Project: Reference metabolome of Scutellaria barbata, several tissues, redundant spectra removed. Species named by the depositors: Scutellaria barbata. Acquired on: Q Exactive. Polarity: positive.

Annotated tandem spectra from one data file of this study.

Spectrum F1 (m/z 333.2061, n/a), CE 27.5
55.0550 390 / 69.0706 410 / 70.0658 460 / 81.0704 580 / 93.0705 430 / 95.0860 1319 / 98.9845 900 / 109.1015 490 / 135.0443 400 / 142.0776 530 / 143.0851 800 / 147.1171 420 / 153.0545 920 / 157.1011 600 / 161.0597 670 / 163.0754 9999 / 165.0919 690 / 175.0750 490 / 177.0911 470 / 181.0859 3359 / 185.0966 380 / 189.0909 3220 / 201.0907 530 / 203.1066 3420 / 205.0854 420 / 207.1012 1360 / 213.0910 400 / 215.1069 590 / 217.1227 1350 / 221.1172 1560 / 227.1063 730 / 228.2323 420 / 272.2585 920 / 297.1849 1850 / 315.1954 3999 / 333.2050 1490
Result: Ion formula C20H29O4+; adduct and structure open. (p = 1.00)

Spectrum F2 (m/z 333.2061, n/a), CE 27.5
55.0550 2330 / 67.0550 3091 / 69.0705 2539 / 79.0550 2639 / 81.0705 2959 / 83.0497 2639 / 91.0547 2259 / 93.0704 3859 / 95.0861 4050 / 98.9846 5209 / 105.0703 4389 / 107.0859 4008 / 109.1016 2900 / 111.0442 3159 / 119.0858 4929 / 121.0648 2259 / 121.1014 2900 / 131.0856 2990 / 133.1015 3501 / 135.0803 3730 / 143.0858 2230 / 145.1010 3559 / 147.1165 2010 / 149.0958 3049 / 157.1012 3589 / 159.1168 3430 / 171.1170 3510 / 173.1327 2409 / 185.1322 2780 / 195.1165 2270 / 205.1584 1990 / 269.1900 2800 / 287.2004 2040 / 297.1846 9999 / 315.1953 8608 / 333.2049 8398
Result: Ion formula C20H29O4+; adduct and structure open. (p = 1.00)

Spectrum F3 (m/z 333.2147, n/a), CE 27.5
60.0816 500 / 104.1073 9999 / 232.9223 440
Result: Unassigned.

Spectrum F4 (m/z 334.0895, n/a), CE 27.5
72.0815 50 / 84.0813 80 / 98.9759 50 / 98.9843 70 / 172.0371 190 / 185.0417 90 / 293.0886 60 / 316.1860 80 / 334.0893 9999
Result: Assigned ions: 185.0417 C6H10NaO5+, 172.0371 C8H7NNaO2+, 84.0813 C5H10N+. Likely formula C14H17NO7 ([M+Na]+, ion C14H17NNaO7+). Likely class: Organooxygen compounds. (p = 0.98)

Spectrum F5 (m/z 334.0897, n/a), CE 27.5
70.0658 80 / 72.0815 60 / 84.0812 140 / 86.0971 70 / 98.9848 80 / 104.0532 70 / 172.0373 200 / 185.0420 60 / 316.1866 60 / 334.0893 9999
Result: Fragment formulas: 172.0373 C8H7NNaO2+, 84.0812 C5H10N+, 70.0658 C4H8N+. Likely formula C14H17NO7 ([M+Na]+, ion C14H17NNaO7+). Likely class: Organooxygen compounds. (p = 0.97)

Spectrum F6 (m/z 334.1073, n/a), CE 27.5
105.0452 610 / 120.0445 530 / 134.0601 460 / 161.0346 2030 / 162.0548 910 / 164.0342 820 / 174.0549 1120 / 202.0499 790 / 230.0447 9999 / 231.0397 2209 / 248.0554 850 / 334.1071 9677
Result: Unknown.

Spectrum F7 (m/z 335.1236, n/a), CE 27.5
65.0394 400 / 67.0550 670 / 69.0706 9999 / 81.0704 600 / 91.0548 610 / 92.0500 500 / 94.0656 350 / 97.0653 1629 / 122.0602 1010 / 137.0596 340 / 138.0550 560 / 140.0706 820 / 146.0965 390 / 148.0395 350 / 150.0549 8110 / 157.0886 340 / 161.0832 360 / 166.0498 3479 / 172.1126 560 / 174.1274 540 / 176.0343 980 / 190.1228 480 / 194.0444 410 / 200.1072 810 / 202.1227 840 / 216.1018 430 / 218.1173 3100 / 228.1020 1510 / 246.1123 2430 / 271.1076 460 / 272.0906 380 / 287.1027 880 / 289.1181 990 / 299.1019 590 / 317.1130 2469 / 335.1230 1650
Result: Ion formula C16H19N2O6+; adduct and structure open. (p = 0.95)

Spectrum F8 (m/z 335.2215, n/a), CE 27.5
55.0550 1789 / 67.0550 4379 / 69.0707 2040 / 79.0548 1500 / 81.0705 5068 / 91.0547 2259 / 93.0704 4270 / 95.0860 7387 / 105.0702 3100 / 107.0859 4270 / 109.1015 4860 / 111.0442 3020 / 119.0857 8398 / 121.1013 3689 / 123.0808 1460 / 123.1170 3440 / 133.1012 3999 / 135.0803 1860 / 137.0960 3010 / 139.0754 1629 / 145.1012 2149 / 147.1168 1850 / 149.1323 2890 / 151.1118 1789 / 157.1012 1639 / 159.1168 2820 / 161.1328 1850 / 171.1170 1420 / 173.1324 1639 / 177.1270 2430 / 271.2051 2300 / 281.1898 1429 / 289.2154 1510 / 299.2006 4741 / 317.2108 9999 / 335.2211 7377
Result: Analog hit: FA 18:2;O3 | [M+H-2H2O]+ | delta +42.0106 | +C2H2O. 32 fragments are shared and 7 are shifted. That gives C20H31O4+. The formula is firmer than the structure.

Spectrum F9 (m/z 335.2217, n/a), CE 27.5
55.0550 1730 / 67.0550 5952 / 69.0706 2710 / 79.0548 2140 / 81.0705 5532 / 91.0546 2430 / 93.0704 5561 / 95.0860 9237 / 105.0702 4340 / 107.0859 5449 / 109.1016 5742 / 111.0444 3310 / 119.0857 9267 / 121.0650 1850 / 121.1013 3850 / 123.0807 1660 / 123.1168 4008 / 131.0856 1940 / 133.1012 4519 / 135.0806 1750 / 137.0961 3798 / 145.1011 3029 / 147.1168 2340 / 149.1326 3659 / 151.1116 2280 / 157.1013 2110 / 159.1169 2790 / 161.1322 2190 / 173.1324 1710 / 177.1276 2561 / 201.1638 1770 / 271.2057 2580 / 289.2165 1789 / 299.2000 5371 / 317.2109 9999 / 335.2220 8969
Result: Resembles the [M+H-2H2O]+ spectrum of FA 18:2;O3 (m/z 293.2111); the precursor differs by +C2H2O. 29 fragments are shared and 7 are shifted. Ion formula C20H31O4+. The formula is firmer than the structure.

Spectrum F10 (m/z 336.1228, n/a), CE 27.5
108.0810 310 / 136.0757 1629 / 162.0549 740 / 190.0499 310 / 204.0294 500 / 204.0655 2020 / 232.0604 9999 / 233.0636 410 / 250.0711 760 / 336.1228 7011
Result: Ion formula C20H18NO4+; adduct and structure open. (p = 0.96)

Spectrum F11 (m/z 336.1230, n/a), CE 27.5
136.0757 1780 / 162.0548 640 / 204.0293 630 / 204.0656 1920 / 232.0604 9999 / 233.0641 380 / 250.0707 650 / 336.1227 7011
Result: Ion formula C20H18NO4+; adduct and structure open. (p = 0.96)

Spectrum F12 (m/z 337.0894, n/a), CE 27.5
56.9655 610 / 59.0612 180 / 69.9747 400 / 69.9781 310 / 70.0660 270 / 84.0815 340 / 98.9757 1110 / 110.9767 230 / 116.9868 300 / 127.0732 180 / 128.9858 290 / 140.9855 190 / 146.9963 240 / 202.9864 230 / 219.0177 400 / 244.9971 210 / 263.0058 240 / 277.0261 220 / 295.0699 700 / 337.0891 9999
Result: No annotation.

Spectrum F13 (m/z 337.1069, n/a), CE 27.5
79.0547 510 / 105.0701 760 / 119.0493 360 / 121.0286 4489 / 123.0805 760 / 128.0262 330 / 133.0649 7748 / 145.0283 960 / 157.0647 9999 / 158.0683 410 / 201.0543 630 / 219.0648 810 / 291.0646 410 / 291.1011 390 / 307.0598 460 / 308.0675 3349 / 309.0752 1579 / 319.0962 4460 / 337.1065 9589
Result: Ion formula C20H17O5+; adduct and structure open. (p = 1.00)

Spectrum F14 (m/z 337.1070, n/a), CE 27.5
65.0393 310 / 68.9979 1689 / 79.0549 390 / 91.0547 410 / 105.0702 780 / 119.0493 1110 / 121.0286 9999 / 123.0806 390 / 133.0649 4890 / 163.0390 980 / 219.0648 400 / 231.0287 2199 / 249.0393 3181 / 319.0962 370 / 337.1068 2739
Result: Fragment formulas: 231.0287 C12H7O5+, 133.0649 C9H9O+, 121.0286 C7H5O2+. Likely formula C20H16O5 ([M+H]+, ion C20H17O5+). (p = 0.93)

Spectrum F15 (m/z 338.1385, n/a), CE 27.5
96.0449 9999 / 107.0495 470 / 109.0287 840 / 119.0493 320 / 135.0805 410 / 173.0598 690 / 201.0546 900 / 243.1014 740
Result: Ion formula C20H20NO4+; adduct and structure open. (p = 0.97)

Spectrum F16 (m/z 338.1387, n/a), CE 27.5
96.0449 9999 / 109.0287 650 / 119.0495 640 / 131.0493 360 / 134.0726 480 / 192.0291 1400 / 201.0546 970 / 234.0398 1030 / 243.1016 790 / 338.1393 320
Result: Ion formula C20H20NO4+; adduct and structure open. (p = 0.97)

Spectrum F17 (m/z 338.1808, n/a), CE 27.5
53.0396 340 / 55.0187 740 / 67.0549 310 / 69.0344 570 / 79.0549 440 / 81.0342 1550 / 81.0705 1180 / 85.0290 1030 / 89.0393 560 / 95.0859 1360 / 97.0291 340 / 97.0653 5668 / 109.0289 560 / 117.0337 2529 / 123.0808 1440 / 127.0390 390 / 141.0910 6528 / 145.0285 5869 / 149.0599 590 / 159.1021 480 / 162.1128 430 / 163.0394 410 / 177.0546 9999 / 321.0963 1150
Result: Fragment formulas: 177.0546 C10H9O3+, 145.0285 C9H5O2+, 141.0910 C8H13O2+, 117.0337 C8H5O+, 97.0653 C6H9O+, 81.0342 C5H5O+. Likely formula C14H24O8 ([M+NH4]+, ion C14H28NO8+). (p = 0.95)

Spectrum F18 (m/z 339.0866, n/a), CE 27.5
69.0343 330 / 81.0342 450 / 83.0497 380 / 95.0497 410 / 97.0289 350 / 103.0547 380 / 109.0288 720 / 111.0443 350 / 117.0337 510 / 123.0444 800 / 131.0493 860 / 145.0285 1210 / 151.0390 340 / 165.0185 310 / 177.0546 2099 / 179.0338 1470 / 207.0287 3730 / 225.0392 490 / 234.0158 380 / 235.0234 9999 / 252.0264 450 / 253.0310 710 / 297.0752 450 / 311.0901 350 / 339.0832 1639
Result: Fragment formulas: 235.0234 C11H7O6+, 207.0287 C10H7O5+. Likely formula C19H14O6 ([M+H]+, ion C19H15O6+). (p = 0.84)
